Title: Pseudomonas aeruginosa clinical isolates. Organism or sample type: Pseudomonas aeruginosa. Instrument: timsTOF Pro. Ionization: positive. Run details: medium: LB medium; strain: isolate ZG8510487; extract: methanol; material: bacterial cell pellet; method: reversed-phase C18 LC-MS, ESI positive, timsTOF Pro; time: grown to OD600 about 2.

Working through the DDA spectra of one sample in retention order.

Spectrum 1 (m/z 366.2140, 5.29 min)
- ++++ > 50 %: 110.0714 [C5H8N3+] 166.0612 [C7H8N3O2+]
- +++ 20–50 %: 223.1558 [C11H19N4O+] 234.1243 [C12H16N3O2+] 251.1508 [C12H19N4O2+]
- ++ 5–20 %: 86.0959 [C5H12N+] 178.1340 [C10H16N3+] 235.1198 [C11H15N4O2+] 252.1532 253.1297 [C11H17N4O3+]
Result: Likely formula C17H27N5O4 ([M+H]+, ion C17H28N5O4+). Confidence 0.98.
Structure candidates for C17H27N5O4 [M+H]+, most likely first: CC(C)CC(N)C(=O)NC(Cc1cnc[nH]1)C(=O)N1CCCC1C(=O)O (47%) | CCC(C)C(N)C(=O)NC(Cc1cnc[nH]1)C(=O)N1CCCC1C(=O)O (11%) | other (42%)

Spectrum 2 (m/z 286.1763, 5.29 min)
- ++++ > 50 %: 70.0649 [C4H8N+] 72.0801 [C4H10N+] 116.0708 [C5H10NO2+]
- +++ 20–50 %: 84.0802 [C5H10N+] 136.0620 143.1180 [C7H15N2O+] 215.1404
- ++ 5–20 %: 56.0489 [C3H6N+] 112.0514 [C4H6N3O+] 187.1079 [C8H15N2O3+ (C5H9NO lost)]
Result: Likely formula C13H23N3O4 ([M+H]+, ion C13H24N3O4+). Confidence 0.97.
Structure candidates for C13H23N3O4 [M+H]+, most likely first: Val-Ala-Pro, CC(NC(=O)C(N)C(C)C)C(=O)N1CCCC1C(=O)O (41%) | other (59%)

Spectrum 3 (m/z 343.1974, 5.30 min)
- ++++ > 50 %: 70.0644 [C4H8N+]
- +++ 20–50 %: 86.0959 [C5H12N+] 230.1134 [C9H16N3O4+]
- ++ 5–20 %: 72.0807 [C4H10N+] 84.0462 127.0857 129.1019 [C6H13N2O+] 133.0612 [C4H9N2O3+] 181.0974 [C9H13N2O2+] 209.0918 [C10H13N2O3+]
Result: Likely formula C15H26N4O5 ([M+H]+, ion C15H27N4O5+). Confidence 0.96.

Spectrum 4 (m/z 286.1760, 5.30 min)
- ++++ > 50 %: 70.0642 [C4H8N+] 72.0804 [C4H10N+] 116.0707 [C5H10NO2+]
- +++ 20–50 %: 84.0810 [C5H10N+] 112.0517
- ++ 5–20 %: 129.1030 [C6H13N2O+] 136.0613 [C4H10NO4+] 143.1181 [C7H15N2O+] 187.1093 215.1399 [C10H19N2O3+ (C3H5NO lost)]
Result: Likely formula C13H23N3O4 ([M+H]+, ion C13H24N3O4+). Confidence 0.97.
Structure candidates for C13H23N3O4 [M+H]+, most likely first: Val-Ala-Pro, CC(NC(=O)C(N)C(C)C)C(=O)N1CCCC1C(=O)O (41%) | other (59%)

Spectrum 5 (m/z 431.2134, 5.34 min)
- ++++ > 50 %: 70.0646 [C4H8N+]
- +++ 20–50 %: 203.1026 [C8H15N2O4+] 332.1458 [C13H22N3O7+ (C5H9NO lost)]
- ++ 5–20 %: 72.0800 [C4H10N+] 86.0956 [C5H12N+] 169.1334 [C9H17N2O+] 185.0917 [C8H13N2O3+] 197.1294 [C10H17N2O2+] 226.1189 [C10H16N3O3+] 235.0934 [C8H15N2O6+]
Result: Likely formula C18H30N4O8 ([M+H]+, ion C18H31N4O8+). Class: Polypeptides. Confidence 0.98.
Structure candidates for C18H30N4O8 [M+H]+, most likely first: CC(C)C(N)C(=O)N1CCCC1C(=O)NC(CO)C(=O)NC(CCC(=O)O)C(=O)O (in silico) (20%) | other (80%)

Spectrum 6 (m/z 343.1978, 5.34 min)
- ++++ > 50 %: 70.0645 [C4H8N+]
- +++ 20–50 %: 84.0442 [C4H6NO+] 86.0962 [C5H12N+] 181.0959 230.1139 [C9H16N3O4+]
- ++ 5–20 %: 72.0801 [C4H10N+] 118.0856 [C5H12NO2+] 127.0874 [C6H11N2O+] 209.0924 [C10H13N2O3+] 215.1391 [C10H19N2O3+]
Result: Likely formula C15H26N4O5 ([M+H]+, ion C15H27N4O5+). Confidence 0.97.

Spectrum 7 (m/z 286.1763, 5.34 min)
- ++++ > 50 %: 70.0649 [C4H8N+] 72.0804 [C4H10N+] 116.0705 [C5H10NO2+]
- +++ 20–50 %: 143.1171 [C7H15N2O+] 187.1083 [C8H15N2O3+ (C5H9NO lost)]
- ++ 5–20 %: 55.0547 [C4H7+] 84.0435 [C4H6NO+] 84.0804 [C5H10N+] 86.0960 [C5H12N+] 171.1111
Result: Likely formula C13H23N3O4 ([M+H]+, ion C13H24N3O4+). Confidence 0.99.
Structure candidates for C13H23N3O4 [M+H]+, most likely first: Val-Ala-Pro, CC(NC(=O)C(N)C(C)C)C(=O)N1CCCC1C(=O)O (41%) | other (59%)

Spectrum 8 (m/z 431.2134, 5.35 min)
- ++++ > 50 %: 70.0644 [C4H8N+]
- +++ 20–50 %: 332.1461 [C13H22N3O7+ (C5H9NO lost)]
- ++ 5–20 %: 72.0801 [C4H10N+] 84.0437 [C4H6NO+] 86.0956 [C5H12N+] 169.1334 [C9H17N2O+] 185.0916 [C8H13N2O3+] 197.1284 [C10H17N2O2+] 203.1036 [C8H15N2O4+] 235.0912
Result: Likely formula C18H30N4O8 ([M+H]+, ion C18H31N4O8+). Class: Polypeptides. Confidence 0.98.
Structure candidates for C18H30N4O8 [M+H]+, most likely first: CC(C)C(N)C(=O)N1CCCC1C(=O)NC(CO)C(=O)NC(CCC(=O)O)C(=O)O (in silico) (20%) | other (80%)

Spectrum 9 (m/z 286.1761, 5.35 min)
- ++++ > 50 %: 70.0645 [C4H8N+] 72.0801 [C4H10N+] 116.0705 [C5H10NO2+]
- +++ 20–50 %: 84.0796 187.1075 [C8H15N2O3+ (C5H9NO lost)]
- ++ 5–20 %: 55.0531 117.0743 136.0611 [C4H10NO4+] 143.1183 [C7H15N2O+] 215.1400 [C10H19N2O3+ (C3H5NO lost)]
Result: Likely formula C13H23N3O4 ([M+H]+, ion C13H24N3O4+). Confidence 0.99.
Structure candidates for C13H23N3O4 [M+H]+, most likely first: Val-Ala-Pro, CC(NC(=O)C(N)C(C)C)C(=O)N1CCCC1C(=O)O (41%) | other (59%)

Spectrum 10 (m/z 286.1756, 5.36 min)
- ++++ > 50 %: 70.0646 [C4H8N+] 72.0799 [C4H10N+] 116.0710 [C5H10NO2+]
- +++ 20–50 %: 55.0537 [C4H7+] 187.1081 [C8H15N2O3+ (C5H9NO lost)]
- ++ 5–20 %: 84.0796 86.0965 [C5H12N+] 129.1021 [C6H13N2O+] 136.0606 [C4H10NO4+] 143.1176 [C7H15N2O+]
Result: Likely formula C13H23N3O4 ([M+H]+, ion C13H24N3O4+). Confidence 0.99.
Structure candidates for C13H23N3O4 [M+H]+, most likely first: Val-Ala-Pro, CC(NC(=O)C(N)C(C)C)C(=O)N1CCCC1C(=O)O (41%) | other (59%)

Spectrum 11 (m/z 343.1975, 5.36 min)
- ++++ > 50 %: 70.0644 [C4H8N+]
- +++ 20–50 %: 84.0441 [C4H6NO+] 181.0970 [C9H13N2O2+] 230.1135 [C9H16N3O4+]
- ++ 5–20 %: 72.0804 [C4H10N+] 86.0958 [C5H12N+] 127.0868 [C6H11N2O+] 155.0814 [C7H11N2O2+] 209.0923 [C10H13N2O3+] 215.1398 [C10H19N2O3+]
Result: Likely formula C15H26N4O5 ([M+H]+, ion C15H27N4O5+). Confidence 0.98.

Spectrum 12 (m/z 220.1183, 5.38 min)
- ++++ > 50 %: 90.0551 [C3H8NO2+]
- +++ 20–50 %: 59.0485 [C3H7O+] 60.0438 86.0970 [C5H12N+] 95.0488 [C6H7O+] 103.0758 [C5H11O2+] 116.0339 [C4H6NO3+] 132.1016 184.0976 [C9H14NO3+ (2 H2O lost)] 202.1094
Result: [M+H]+ of C9H17NO5. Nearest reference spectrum pantothenic acid, CC(C)(CO)C(O)C(=O)NCCC(=O)O; the fit is partial, so an isomer is as likely. Class: Organic oxygen compounds > Organooxygen compounds.
